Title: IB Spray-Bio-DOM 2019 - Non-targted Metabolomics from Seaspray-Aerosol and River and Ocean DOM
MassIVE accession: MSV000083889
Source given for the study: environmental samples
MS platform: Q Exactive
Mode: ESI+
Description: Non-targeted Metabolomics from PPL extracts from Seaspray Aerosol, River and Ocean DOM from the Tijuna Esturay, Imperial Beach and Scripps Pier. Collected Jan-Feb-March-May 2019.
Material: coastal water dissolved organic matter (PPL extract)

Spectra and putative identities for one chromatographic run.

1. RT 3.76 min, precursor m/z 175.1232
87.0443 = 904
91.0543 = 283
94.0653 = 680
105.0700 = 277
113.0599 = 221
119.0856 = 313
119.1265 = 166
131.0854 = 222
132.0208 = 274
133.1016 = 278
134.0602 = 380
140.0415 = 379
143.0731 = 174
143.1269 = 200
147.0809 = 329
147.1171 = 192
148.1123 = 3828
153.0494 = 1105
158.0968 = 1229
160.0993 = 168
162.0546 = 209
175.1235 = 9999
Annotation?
The ion is C11H15N2+. Possibly formed in the source.

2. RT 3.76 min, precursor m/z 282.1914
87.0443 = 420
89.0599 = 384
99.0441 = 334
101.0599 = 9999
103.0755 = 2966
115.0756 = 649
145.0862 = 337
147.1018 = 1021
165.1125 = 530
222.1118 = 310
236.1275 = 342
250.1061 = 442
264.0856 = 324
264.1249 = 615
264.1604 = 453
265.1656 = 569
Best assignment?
Ion C12H28NO6+, likely [M+NH4]+ of C12H24O6; structure open.
Chance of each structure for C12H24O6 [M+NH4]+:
- ethyl 3-[2-[2-(2-methoxyethoxy)ethoxy]ethoxy]propanoate, CCOC(=O)CCOCCOCCOCCOC 34%
- 3-[2-[2-[2-(2-methoxyethoxy)ethoxy]ethoxy]ethoxy]propanal, COCCOCCOCCOCCOCCC=O 12%
- COCCOCCOCCOCCOCC(C)=O 6%
- COCCOCCOCCOCCOCC1CO1 3%
- other 45%

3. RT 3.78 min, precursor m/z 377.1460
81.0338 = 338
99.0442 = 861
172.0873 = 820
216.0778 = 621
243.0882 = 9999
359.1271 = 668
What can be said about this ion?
Level 3: C17H20N4O6 | [M+H]+ | Riboflavin or isomer | Cc1cc2nc3c(=O)[nH]c(=O)nc-3n(CC(O)C(O)C(O)CO)c2cc1C

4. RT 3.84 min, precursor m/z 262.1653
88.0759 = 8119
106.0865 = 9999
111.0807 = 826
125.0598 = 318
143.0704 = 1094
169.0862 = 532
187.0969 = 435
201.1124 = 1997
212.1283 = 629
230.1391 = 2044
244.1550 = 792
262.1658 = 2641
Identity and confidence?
The ion is C12H24NO5+.

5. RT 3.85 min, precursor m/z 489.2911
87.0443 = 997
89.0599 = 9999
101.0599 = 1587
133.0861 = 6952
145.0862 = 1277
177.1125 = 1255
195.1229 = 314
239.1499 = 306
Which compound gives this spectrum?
The ion is C21H45O12+.
